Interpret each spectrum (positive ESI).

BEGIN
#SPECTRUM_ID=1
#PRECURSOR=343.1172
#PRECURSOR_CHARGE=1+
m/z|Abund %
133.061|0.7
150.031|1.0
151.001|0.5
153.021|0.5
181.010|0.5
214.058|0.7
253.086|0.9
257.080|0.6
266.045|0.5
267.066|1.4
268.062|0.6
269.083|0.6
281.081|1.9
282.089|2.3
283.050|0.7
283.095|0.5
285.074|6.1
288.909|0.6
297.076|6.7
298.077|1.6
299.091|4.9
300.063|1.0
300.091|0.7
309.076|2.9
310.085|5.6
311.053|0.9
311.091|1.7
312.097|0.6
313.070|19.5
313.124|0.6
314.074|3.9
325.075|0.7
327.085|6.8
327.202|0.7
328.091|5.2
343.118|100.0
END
[M+H]+ of C19H18O6. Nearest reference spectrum Scutellarein tetramethyl ether, c1c(-c2ccc(OC)cc2)oc2cc(OC)c(OC)c(OC)c2c1=O; the fit is partial, so an isomer is as likely. Alternative with the same formula: 7,3',4',5'-tetramethoxyflavone (COc1ccc2c(=O)cc(-c3cc(OC)c(OC)c(OC)c3)oc2c1). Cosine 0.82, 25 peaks. tR 5.3 min.
Annotated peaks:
- 253.086 C16H13O3+ (C3H6O3 lost)
- 257.080 C15H13O4+ (C4H6O2 lost)
- 267.066 C16H11O4+ (C3H8O2 lost)
- 281.081 C17H13O4+ (C2H6O2 lost)
- 285.074 C16H13O5+ (C3H6O lost)
- 297.076 C17H13O5+ (C2H6O lost)
- 299.091 C17H15O5+ (C2H4O lost)
- 309.076 C18H13O5+ (CH6O lost)
- 313.070 C17H13O6+ (C2H6 lost)
- 327.085 C18H15O6+ (CH4 lost)
- 343.118 C19H19O6+ precursor

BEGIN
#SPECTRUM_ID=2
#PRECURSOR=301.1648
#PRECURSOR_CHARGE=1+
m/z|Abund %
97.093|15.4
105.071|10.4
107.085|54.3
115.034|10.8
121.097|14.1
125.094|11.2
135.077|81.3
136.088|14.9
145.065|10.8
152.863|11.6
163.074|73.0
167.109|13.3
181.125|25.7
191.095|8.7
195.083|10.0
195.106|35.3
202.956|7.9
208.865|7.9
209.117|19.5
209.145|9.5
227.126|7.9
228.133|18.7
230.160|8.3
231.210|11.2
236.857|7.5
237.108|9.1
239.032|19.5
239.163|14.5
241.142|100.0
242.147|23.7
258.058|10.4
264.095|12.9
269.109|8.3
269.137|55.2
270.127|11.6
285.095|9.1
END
Ion C15H25O6+, likely [M+H]+ of C15H24O6; structure open. tR 5.7 min.
Annotated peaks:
- 105.071 C8H9+ (C7H16O6 lost)
- 107.085 C8H11+ (C7H14O6 lost)
- 125.094 C8H13O+ (C7H12O5 lost)
- 145.065 C10H9O+ (C5H16O5 lost)
- 163.074 C10H11O2+ (C5H14O4 lost)
- 209.117 C12H17O3+ (C3H8O3 lost)
- 227.126 C12H19O4+ (C3H6O2 lost)
- 239.163 C14H23O3+ (CH2O3 lost)
- 241.142 C13H21O4+ (C2H4O2 lost)
- 269.137 C14H21O5+ (CH4O lost)

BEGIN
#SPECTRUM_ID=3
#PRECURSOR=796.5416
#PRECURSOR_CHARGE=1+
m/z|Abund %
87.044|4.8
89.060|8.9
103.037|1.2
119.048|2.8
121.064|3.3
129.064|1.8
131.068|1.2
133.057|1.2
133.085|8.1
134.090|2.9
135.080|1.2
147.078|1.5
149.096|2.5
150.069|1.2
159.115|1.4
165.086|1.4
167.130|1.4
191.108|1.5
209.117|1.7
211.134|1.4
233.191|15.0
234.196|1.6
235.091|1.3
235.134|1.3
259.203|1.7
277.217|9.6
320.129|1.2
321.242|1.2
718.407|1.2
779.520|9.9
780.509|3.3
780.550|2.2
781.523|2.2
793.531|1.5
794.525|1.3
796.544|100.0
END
Ion formula C40H78NO14+; adduct and structure open. tR 7.6 min.
Annotated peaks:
- 87.044 C4H7O2+
- 89.060 C4H9O2+
- 103.037 C4H7O3+
- 119.048 C8H7O+
- 121.064 C8H9O+
- 131.068 C6H11O3+
- 133.085 C6H13O3+
- 135.080 C9H11O+
- 149.096 C10H13O+
- 159.115 C12H15+
- 191.108 C12H15O2+
- 209.117 C12H17O3+
- 233.191 C16H25O+
- 259.203 C18H27O+
- 277.217 C18H29O2+
- 320.129 C20H18NO3+
- 321.242 C20H33O3+
- 779.520 C40H75O14+ (NH3 lost)
- 780.509 C39H74NO14+ (CH4 lost)
- 796.544 C40H78NO14+ precursor

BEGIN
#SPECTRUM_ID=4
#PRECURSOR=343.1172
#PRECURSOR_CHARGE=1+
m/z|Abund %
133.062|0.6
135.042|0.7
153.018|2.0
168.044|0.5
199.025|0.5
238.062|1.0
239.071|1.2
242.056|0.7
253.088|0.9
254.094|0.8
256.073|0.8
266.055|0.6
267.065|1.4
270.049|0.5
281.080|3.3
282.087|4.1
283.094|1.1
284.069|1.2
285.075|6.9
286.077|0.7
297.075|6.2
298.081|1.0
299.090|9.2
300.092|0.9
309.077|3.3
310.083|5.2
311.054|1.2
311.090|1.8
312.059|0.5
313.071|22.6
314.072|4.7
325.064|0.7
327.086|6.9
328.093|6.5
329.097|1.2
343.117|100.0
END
C19H18O6, seen as [M+H]+. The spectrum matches Scutellarein tetramethyl ether, COc1ccc(-c2cc(=O)c3c(OC)c(OC)c(OC)cc3o2)cc1 (MSI level 2). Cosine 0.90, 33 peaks. tR 5.3 min.
Annotated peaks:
- 153.018 C7H5O4+ (C12H14O2 lost)
- 239.071 C15H11O3+ (C4H8O3 lost)
- 267.065 C16H11O4+ (C3H8O2 lost)
- 281.080 C17H13O4+ (C2H6O2 lost)
- 283.094 C17H15O4+ (C2H4O2 lost)
- 285.075 C16H13O5+ (C3H6O lost)
- 297.075 C17H13O5+ (C2H6O lost)
- 299.090 C17H15O5+ (C2H4O lost)
- 309.077 C18H13O5+ (CH6O lost)
- 311.090 C18H15O5+ (CH4O lost)
- 313.071 C17H13O6+ (C2H6 lost)
- 327.086 C18H15O6+ (CH4 lost)
- 343.117 C19H19O6+ precursor

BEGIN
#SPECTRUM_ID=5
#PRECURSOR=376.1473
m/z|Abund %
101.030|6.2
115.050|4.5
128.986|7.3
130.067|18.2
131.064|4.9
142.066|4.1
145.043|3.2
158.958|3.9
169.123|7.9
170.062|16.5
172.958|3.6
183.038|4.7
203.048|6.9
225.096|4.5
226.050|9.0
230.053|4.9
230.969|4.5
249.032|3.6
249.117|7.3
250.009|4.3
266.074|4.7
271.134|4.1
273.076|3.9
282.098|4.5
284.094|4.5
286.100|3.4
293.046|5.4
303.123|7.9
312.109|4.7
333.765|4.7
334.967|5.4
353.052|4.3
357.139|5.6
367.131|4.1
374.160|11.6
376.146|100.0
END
No confident match or formula. tR 3.9 min.

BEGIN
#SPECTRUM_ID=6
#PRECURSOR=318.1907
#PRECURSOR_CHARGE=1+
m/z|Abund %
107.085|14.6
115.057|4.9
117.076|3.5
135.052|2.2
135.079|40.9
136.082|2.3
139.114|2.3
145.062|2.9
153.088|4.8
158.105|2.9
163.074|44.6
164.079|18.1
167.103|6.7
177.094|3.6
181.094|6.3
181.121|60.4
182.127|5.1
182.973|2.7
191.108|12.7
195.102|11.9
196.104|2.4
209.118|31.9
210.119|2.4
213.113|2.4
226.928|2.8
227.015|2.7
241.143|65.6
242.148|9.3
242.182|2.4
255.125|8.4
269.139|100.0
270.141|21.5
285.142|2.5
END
Ion C15H28NO6+, likely [M+NH4]+ of C15H24O6; structure open. tR 5.7 min.
Annotated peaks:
- 107.085 C8H11+
- 135.079 C9H11O+ (C6H17NO5 lost)
- 163.074 C10H11O2+ (C5H17NO4 lost)
- 181.121 C11H17O2+ (C4H11NO4 lost)
- 191.108 C12H15O2+ (C3H13NO4 lost)
- 209.118 C12H17O3+ (C3H11NO3 lost)
- 241.143 C13H21O4+ (C2H7NO2 lost)
- 269.139 C14H21O5+ (CH7NO lost)

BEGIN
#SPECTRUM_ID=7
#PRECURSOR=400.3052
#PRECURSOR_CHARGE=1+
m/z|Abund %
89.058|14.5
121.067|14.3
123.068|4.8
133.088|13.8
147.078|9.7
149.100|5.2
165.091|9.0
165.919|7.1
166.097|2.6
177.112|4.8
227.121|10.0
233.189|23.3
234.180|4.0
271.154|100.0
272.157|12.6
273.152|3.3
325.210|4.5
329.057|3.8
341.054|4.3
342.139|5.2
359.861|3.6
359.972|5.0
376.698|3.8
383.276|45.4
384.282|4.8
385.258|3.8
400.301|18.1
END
Ion formula C22H42NO5+; adduct and structure open. tR 7.8 min.
Annotated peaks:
- 147.078 C10H11O+
- 165.091 C10H13O2+
- 271.154 C14H23O5+ (C8H19N lost)
- 383.276 C22H39O5+ (NH3 lost)
- 400.301 C22H42NO5+ precursor

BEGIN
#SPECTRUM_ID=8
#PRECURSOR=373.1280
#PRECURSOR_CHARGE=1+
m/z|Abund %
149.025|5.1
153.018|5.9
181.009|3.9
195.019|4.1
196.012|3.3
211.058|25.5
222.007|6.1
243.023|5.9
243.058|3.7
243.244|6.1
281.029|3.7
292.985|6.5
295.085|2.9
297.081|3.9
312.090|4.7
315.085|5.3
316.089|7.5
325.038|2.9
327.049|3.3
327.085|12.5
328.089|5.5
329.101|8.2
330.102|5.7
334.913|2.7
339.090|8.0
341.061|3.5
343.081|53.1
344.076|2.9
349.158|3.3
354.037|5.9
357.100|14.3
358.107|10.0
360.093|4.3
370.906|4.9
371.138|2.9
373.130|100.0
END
Ion C20H21O7+, likely [M+H]+ of C20H20O7; structure open. tR 4.9 min.
Annotated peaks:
- 153.018 C7H5O4+
- 211.058 C10H11O5+ (C10H10O2 lost)
- 315.085 C17H15O6+ (C3H6O lost)
- 327.085 C18H15O6+ (C2H6O lost)
- 329.101 C18H17O6+ (C2H4O lost)
- 343.081 C18H15O7+ (C2H6 lost)
- 373.130 C20H21O7+ precursor

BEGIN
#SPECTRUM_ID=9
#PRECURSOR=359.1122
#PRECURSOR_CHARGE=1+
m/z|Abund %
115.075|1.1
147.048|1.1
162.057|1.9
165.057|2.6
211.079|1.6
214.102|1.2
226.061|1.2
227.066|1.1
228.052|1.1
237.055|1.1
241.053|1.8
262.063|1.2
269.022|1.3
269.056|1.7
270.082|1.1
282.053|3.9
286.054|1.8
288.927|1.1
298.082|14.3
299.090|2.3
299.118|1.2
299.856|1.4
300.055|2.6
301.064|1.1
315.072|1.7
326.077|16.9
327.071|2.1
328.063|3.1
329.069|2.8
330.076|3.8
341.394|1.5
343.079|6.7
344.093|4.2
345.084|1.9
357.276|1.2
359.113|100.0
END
Ion C19H19O7+, likely [M+H]+ of C19H18O7; structure open. Class: Flavonoids. tR 5.6 min.
Candidates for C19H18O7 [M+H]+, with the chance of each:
- COc1cc(OC)c2c(=O)c(O)c(-c3ccc(OC)c(OC)c3)oc2c1: 24%
- COc1ccc(-c2cc(=O)c3c(OC)c(OC)c(O)cc3o2)cc1OC: 3%
- other: 73%
Annotated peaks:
- 115.075 C6H11O2+
- 237.055 C15H9O3+ (C4H10O4 lost)
- 299.090 C17H15O5+ (C2H4O2 lost)
- 343.079 C18H15O7+ (CH4 lost)
- 359.113 C19H19O7+ precursor

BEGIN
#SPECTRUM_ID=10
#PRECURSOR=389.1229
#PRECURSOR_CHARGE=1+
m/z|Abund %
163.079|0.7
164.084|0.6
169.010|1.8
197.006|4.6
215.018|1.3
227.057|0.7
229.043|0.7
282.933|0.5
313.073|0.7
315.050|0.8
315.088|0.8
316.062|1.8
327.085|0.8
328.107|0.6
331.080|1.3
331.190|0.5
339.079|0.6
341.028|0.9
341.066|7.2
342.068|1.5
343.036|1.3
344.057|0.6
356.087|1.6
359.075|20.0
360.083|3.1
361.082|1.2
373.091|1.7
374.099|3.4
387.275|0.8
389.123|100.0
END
Tentative: 5-Demethylnobiletin (C20H20O8, [M+H]+), COc1ccc(-c2cc(=O)c3c(O)c(OC)c(OC)c(OC)c3o2)cc1OC, or a close isomer. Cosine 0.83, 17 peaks. tR 6.0 min.
Annotated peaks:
- 197.006 C8H5O6+ (C12H16O2 lost)
- 215.018 C8H7O7+ (C12H14O lost)
- 327.085 C18H15O6+ (C2H6O2 lost)
- 331.080 C17H15O7+ (C3H6O lost)
- 341.066 C18H13O7+ (C2H8O lost)
- 359.075 C18H15O8+ (C2H6 lost)
- 373.091 C19H17O8+ (CH4 lost)
- 389.123 C20H21O8+ precursor

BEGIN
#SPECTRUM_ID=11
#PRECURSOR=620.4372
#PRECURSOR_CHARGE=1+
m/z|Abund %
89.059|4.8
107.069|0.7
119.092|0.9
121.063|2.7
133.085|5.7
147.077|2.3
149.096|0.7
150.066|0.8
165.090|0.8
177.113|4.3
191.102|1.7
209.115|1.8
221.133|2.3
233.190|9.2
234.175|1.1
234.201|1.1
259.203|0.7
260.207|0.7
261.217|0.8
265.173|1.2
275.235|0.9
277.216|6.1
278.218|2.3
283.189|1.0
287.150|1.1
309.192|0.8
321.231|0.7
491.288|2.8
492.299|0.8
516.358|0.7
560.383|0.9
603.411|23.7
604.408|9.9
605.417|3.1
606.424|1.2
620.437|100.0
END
Ion formula C32H62NO10+; adduct and structure open. Class: Benzene and substituted derivatives. tR 8.1 min.
Annotated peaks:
- 89.059 C4H9O2+
- 121.063 C8H9O+
- 133.085 C6H13O3+
- 209.115 C12H17O3+
- 221.133 C17H17+
- 233.190 C16H25O+
- 277.216 C18H29O2+
- 283.189 C16H27O4+
- 491.288 C24H43O10+ (C8H19N lost)
- 603.411 C32H59O10+ (NH3 lost)
- 604.408 C31H58NO10+ (CH4 lost)
- 606.424 C31H60NO10+ (CH2 lost)
- 620.437 C32H62NO10+ precursor

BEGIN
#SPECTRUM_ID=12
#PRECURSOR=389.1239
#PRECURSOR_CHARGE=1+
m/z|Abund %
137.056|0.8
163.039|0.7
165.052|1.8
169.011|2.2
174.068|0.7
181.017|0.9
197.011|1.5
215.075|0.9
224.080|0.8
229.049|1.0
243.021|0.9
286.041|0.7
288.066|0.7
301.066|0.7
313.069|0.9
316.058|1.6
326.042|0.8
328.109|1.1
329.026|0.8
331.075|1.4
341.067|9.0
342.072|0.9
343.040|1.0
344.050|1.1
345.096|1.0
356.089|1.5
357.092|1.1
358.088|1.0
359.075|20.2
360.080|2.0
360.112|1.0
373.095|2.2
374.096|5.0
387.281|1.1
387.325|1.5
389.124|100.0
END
5-Demethylnobiletin, COc1ccc(-c2cc(=O)c3c(O)c(OC)c(OC)c(OC)c3o2)cc1OC or a close isomer (C20H20O8, [M+H]+). Class: Flavonoids. tR 6.1 min.
Candidates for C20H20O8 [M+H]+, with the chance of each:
- 5-Demethylnobiletin, COc1ccc(-c2cc(=O)c3c(O)c(OC)c(OC)c(OC)c3o2)cc1OC: 41%
- UNII-8YB4C23QVN, COc1ccc(-c2cc(=O)c3c(OC)c(OC)c(O)c(OC)c3o2)cc1OC: 7%
- other: 52%
Annotated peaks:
- 229.049 C13H9O4+ (C7H12O4 lost)
- 313.069 C17H13O6+ (C3H8O2 lost)
- 341.067 C18H13O7+ (C2H8O lost)
- 345.096 C18H17O7+ (C2H4O lost)
- 359.075 C18H15O8+ (C2H6 lost)
- 389.124 C20H21O8+ precursor

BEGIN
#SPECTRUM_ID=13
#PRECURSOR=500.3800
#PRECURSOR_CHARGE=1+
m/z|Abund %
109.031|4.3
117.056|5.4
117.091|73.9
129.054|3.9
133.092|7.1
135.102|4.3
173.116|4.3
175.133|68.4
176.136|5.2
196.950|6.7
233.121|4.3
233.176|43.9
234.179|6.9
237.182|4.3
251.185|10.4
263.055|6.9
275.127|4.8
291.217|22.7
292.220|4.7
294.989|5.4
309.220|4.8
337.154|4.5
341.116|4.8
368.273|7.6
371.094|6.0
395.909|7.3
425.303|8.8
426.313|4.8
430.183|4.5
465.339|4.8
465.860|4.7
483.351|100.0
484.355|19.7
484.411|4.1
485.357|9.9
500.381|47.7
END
Ion formula C24H54NO9+; adduct and structure open. Class: Organooxygen compounds. tR 4.8 min.
Annotated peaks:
- 117.091 C6H13O2+
- 135.102 C6H15O3+
- 173.116 C9H17O3+
- 175.133 C9H19O3+
- 237.182 C15H25O2+
- 251.185 C12H27O5+
- 465.339 C24H49O8+ (H2O + NH3 lost)
- 483.351 C24H51O9+ (NH3 lost)
- 500.381 C24H54NO9+ precursor

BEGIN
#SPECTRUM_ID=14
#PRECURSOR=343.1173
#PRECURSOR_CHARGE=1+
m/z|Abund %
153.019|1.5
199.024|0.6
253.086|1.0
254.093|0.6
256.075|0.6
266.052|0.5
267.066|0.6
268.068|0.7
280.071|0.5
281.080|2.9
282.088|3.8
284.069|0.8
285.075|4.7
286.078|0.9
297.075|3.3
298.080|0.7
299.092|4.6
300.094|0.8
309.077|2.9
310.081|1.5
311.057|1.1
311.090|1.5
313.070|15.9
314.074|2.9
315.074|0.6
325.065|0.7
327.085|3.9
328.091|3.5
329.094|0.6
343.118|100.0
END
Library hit: Scutellarein tetramethyl ether; C19H18O6; [M+H]+; COc1ccc(-c2cc(=O)c3c(OC)c(OC)c(OC)cc3o2)cc1. A positional isomer or stereoisomer could give the same spectrum. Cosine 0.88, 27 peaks. tR 5.3 min.
Annotated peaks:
- 153.019 C7H5O4+ (C12H14O2 lost)
- 199.024 C8H7O6+ (C11H12 lost)
- 253.086 C16H13O3+ (C3H6O3 lost)
- 267.066 C16H11O4+ (C3H8O2 lost)
- 281.080 C17H13O4+ (C2H6O2 lost)
- 285.075 C16H13O5+ (C3H6O lost)
- 297.075 C17H13O5+ (C2H6O lost)
- 299.092 C17H15O5+ (C2H4O lost)
- 309.077 C18H13O5+ (CH6O lost)
- 311.090 C18H15O5+ (CH4O lost)
- 313.070 C17H13O6+ (C2H6 lost)
- 327.085 C18H15O6+ (CH4 lost)
- 343.118 C19H19O6+ precursor

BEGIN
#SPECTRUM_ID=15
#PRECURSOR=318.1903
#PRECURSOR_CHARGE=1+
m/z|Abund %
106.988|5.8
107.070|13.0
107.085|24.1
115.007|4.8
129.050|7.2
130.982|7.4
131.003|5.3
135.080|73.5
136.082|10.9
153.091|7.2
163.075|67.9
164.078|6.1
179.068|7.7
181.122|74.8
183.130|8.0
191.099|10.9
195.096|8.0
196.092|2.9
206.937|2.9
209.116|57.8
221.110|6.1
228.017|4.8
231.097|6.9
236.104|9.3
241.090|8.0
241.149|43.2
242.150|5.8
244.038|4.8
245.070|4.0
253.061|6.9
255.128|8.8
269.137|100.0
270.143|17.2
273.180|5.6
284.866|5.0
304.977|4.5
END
Ion C15H28NO6+, likely [M+NH4]+ of C15H24O6; structure open. tR 5.8 min.
Annotated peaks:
- 107.070 C4H11O3+
- 107.085 C8H11+
- 135.080 C9H11O+ (C6H17NO5 lost)
- 153.091 C9H13O2+ (C6H15NO4 lost)
- 163.075 C10H11O2+ (C5H17NO4 lost)
- 181.122 C11H17O2+ (C4H11NO4 lost)
- 209.116 C12H17O3+ (C3H11NO3 lost)
- 269.137 C14H21O5+ (CH7NO lost)

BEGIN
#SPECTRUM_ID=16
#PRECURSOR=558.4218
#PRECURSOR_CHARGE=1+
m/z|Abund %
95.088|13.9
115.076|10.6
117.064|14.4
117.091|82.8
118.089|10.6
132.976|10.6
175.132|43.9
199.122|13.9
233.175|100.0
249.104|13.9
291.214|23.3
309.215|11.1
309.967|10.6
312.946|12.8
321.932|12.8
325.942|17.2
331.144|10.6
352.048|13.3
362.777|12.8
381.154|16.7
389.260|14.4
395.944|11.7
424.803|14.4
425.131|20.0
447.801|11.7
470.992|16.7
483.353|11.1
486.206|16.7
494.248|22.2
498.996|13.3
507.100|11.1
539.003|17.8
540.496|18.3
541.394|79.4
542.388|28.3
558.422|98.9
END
Ion formula C27H60NO10+; adduct and structure open. Another ion of the same compound would help confirm this. tR 5.4 min.
Annotated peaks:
- 115.076 C6H11O2+
- 117.091 C6H13O2+
- 132.976 C3HO6+
- 175.132 C9H19O3+
- 233.175 C12H25O4+
- 291.214 C15H31O5+
- 483.353 C24H51O9+ (C3H9NO lost)
- 541.394 C27H57O10+ (NH3 lost)
- 542.388 C26H56NO10+ (CH4 lost)
- 558.422 C27H60NO10+ precursor

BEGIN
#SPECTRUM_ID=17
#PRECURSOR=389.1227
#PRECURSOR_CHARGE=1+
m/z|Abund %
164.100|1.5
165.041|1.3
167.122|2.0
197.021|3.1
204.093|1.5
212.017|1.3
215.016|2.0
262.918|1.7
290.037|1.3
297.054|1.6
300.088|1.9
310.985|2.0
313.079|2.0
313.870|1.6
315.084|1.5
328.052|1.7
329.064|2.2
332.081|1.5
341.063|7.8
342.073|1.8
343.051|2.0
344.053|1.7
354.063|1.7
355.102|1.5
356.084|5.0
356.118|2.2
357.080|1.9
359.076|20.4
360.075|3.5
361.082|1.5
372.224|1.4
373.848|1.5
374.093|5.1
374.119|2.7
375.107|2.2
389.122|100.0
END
Ion C20H21O8+, likely [M+H]+ of C20H20O8; structure open. Class: Flavonoids. tR 6.0 min.
Candidates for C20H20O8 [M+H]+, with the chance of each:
- 5-Demethylnobiletin, COc1ccc(-c2cc(=O)c3c(O)c(OC)c(OC)c(OC)c3o2)cc1OC: 7%
- UNII-8YB4C23QVN, COc1ccc(-c2cc(=O)c3c(OC)c(OC)c(O)c(OC)c3o2)cc1OC: 4%
- other: 89%
Annotated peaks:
- 315.084 C17H15O6+ (C3H6O2 lost)
- 329.064 C17H13O7+ (C3H8O lost)
- 341.063 C18H13O7+ (C2H8O lost)
- 359.076 C18H15O8+ (C2H6 lost)
- 375.107 C19H19O8+ (CH2 lost)
- 389.122 C20H21O8+ precursor

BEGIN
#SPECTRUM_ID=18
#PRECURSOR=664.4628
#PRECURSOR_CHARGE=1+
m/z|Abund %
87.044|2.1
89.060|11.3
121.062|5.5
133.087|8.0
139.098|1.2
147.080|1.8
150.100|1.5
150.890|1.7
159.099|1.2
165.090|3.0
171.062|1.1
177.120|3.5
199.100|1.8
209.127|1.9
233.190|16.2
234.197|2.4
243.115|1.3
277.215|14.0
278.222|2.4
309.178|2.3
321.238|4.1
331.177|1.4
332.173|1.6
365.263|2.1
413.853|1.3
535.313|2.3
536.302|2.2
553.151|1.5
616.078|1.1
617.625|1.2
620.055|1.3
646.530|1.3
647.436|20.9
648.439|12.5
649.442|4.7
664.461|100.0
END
Ion formula C34H66NO11+; adduct and structure open. tR 8.1 min.
Annotated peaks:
- 87.044 C4H7O2+
- 89.060 C4H9O2+
- 147.080 C10H11O+
- 165.090 C10H13O2+
- 233.190 C16H25O+
- 243.115 C19H15+
- 277.215 C18H29O2+
- 535.313 C26H47O11+ (C8H19N lost)
- 536.302 C25H46NO11+ (C9H20 lost)
- 647.436 C34H63O11+ (NH3 lost)
- 664.461 C34H66NO11+ precursor

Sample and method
Species: Citrus sinensis
Acquired on: maXis 4G
This injection: material: leaf; extract: ethanol (100%)
Study: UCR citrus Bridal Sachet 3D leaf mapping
